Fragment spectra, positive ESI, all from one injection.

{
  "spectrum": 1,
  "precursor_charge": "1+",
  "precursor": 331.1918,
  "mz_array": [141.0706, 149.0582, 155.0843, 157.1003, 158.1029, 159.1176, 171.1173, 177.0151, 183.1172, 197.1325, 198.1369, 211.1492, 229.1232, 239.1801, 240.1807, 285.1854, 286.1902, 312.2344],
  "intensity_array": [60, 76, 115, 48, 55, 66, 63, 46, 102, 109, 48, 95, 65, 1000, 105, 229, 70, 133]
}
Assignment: Composition C20H27O4+; not identified further. Retention time: 5.9 min.
Peak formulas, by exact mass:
  285.1854 C19H25O2+ loss of CH2O2
  239.1801 C18H23+ loss of C2H4O4
  229.1232 C15H17O2+
  197.1325 C15H17+
  183.1172 C14H15+
  171.1173 C13H15+
  159.1176 C12H15+
  157.1003 C12H13+
  141.0706 C11H9+

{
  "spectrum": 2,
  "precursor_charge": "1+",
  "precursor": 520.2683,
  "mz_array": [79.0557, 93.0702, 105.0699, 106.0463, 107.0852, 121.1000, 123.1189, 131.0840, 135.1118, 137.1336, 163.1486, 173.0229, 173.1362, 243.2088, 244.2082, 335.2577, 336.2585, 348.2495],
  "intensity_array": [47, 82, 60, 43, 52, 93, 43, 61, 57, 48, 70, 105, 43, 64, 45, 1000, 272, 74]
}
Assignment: Composition C24H43NO9P+; not identified further. Likely class: Glycerophospholipids. Retention time: 6.3 min.
Peak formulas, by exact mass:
  335.2577 C21H35O3+
  163.1486 C12H19+
  107.0852 C8H11+
  105.0699 C8H9+
  93.0702 C7H9+

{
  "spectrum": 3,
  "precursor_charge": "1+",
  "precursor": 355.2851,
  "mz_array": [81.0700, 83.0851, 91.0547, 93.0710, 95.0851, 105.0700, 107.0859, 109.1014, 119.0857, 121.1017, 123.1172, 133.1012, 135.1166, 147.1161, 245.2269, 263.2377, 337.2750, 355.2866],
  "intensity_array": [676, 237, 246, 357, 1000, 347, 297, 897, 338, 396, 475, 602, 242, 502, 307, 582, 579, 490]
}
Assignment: C21H39O4+; most likely C21H38O4 as [M+H]+. No structure assigned. Likely class: Fatty Acyls. Retention time: 6.8 min.
Peak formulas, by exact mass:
  355.2866 C21H39O4+ (precursor)
  263.2377 C18H31O+ loss of C3H8O3
  245.2269 C18H29+
  147.1161 C11H15+
  135.1166 C10H15+
  133.1012 C10H13+
  123.1172 C9H15+
  121.1017 C9H13+
  119.0857 C9H11+
  109.1014 C8H13+
  107.0859 C8H11+
  105.0700 C8H9+
  95.0851 C7H11+
  91.0547 C7H7+
  83.0851 C6H11+
  81.0700 C6H9+

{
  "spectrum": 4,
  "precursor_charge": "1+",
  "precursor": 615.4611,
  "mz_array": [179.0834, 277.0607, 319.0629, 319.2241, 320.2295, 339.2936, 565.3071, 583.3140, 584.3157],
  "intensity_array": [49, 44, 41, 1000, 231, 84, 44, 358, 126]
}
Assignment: Composition C36H64NaO6+; not identified further. Another ion of the same compound would help confirm this. Retention time: 7.6 min.
Peak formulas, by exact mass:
  319.2241 C18H32NaO3+

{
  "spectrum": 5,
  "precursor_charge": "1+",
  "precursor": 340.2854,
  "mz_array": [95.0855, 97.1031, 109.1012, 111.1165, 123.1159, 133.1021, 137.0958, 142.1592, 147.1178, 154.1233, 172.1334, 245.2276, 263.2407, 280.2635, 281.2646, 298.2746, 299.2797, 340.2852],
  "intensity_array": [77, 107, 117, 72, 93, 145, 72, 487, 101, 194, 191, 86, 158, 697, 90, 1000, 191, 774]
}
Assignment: Composition C20H38NO3+; not identified further. Retention time: 7.9 min.
Peak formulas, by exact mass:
  340.2852 C20H38NO3+ (precursor)
  298.2746 C18H36NO2+ loss of C2H2O
  280.2635 C18H34NO+ loss of C2H4O2
  172.1334 C9H18NO2+
  154.1233 C9H16NO+
  142.1592 C9H20N+
  137.0958 C9H13O+
  133.1021 C10H13+
  123.1159 C9H15+
  111.1165 C8H15+
  109.1012 C8H13+
  95.0855 C7H11+

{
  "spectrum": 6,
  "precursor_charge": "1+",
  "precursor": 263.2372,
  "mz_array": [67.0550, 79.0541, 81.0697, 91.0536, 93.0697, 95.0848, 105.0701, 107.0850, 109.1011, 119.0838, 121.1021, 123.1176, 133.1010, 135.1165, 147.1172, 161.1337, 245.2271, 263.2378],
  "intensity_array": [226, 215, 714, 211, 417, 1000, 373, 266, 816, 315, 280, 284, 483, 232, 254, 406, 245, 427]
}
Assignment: Composition C18H31O+; not identified further. Likely class: Fatty Acyls. Retention time: 8.1 min.
Peak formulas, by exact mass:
  263.2378 C18H31O+ (precursor)
  245.2271 C18H29+ loss of H2O
  147.1172 C11H15+
  135.1165 C10H15+
  133.1010 C10H13+
  123.1176 C9H15+
  121.1021 C9H13+
  109.1011 C8H13+
  107.0850 C8H11+
  105.0701 C8H9+
  95.0848 C7H11+
  93.0697 C7H9+
  91.0536 C7H7+
  81.0697 C6H9+
  79.0541 C6H7+
  67.0550 C5H7+

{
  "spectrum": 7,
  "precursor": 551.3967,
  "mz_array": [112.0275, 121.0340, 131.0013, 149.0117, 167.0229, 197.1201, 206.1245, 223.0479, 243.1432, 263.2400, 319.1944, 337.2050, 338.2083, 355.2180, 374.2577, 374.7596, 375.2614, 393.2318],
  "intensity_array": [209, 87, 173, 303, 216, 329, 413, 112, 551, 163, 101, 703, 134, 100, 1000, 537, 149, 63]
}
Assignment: Unknown. Retention time: 8.1 min.

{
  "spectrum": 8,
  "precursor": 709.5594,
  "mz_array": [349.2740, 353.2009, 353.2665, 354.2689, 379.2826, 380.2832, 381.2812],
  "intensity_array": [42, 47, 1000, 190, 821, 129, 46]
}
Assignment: Unknown. Retention time: 8.5 min.

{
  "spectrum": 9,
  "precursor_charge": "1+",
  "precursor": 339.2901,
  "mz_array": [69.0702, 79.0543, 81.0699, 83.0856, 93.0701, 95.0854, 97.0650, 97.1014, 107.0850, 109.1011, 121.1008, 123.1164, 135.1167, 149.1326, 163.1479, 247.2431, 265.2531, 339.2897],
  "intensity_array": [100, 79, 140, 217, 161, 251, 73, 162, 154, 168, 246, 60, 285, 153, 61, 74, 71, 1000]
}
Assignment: Composition C21H39O3+; not identified further. Likely class: Glycerolipids. Retention time: 8.5 min.
Peak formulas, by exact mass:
  339.2897 C21H39O3+ (precursor)
  265.2531 C18H33O+ loss of C3H6O2
  163.1479 C12H19+
  149.1326 C11H17+
  135.1167 C10H15+
  123.1164 C9H15+
  121.1008 C9H13+
  109.1011 C8H13+
  107.0850 C8H11+
  97.1014 C7H13+
  97.0650 C6H9O+
  95.0854 C7H11+
  93.0701 C7H9+
  83.0856 C6H11+
  81.0699 C6H9+
  79.0543 C6H7+
  69.0702 C5H9+

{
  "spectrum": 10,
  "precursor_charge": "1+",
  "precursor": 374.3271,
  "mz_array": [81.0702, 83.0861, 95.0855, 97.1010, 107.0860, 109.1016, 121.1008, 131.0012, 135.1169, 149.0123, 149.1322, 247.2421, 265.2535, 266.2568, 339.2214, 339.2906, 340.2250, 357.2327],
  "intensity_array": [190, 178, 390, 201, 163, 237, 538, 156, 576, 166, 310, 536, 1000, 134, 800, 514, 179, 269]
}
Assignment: Lipid MG 18:1 (C21H40O4, [M+NH4]+); chains and positions are not fixed. Retention time: 8.6 min.
Peak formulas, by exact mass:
  265.2535 C18H33O+
  247.2421 C18H31+
  149.1322 C11H17+
  135.1169 C10H15+
  121.1008 C9H13+
  109.1016 C8H13+
  107.0860 C8H11+
  97.1010 C7H13+
  95.0855 C7H11+
  83.0861 C6H11+
  81.0702 C6H9+

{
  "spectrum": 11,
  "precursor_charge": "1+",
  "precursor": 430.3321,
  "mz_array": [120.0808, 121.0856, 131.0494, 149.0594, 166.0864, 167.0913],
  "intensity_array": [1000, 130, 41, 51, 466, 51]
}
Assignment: C27H44NO3+; most likely C27H43NO3 as [M+H]+. No structure assigned. Likely class: Carboxylic acids and derivatives. Retention time: 9.0 min.
Peak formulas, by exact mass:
  166.0864 C9H12NO2+
  149.0594 C9H9O2+
  131.0494 C9H7O+
  120.0808 C8H10N+

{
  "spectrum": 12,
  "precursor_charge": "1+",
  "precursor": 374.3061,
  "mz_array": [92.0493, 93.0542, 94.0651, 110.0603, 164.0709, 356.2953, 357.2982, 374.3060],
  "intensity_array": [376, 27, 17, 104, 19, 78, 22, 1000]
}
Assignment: Composition C24H40NO2+; not identified further. Retention time: 9.5 min.
Peak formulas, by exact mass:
  374.3060 C24H40NO2+ (precursor)
  356.2953 C24H38NO+ loss of H2O
  164.0709 C9H10NO2+
  110.0603 C6H8NO+
  94.0651 C6H8N+
  92.0493 C6H6N+

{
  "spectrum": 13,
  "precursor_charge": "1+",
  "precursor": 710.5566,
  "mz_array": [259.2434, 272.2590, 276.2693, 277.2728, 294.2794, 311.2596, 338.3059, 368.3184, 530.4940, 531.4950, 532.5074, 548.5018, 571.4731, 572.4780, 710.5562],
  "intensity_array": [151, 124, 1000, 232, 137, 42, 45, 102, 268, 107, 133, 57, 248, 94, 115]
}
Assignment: Composition C41H76NO8+; not identified further. Likely class: Sphingolipids. Retention time: 10.2 min.
Peak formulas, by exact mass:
  710.5562 C41H76NO8+ (precursor)
  548.5018 C35H66NO3+
  532.5074 C35H66NO2+
  530.4940 C35H64NO2+
  338.3059 C21H40NO2+
  294.2794 C19H36NO+
  276.2693 C19H34N+
  272.2590 C16H34NO2+

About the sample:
Source given for the study: food metagenome
Acquired on: maXis
Study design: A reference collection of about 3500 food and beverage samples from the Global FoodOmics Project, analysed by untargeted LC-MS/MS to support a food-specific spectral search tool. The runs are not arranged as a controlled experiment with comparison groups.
Sample metadata: method: C18 RP-UHPLC, Bruker maXis Impact Q-TOF, positive mode LC-MS/MS; extract: ethanol; material: food and beverage
Data set: Global Foodomics dataset 3500
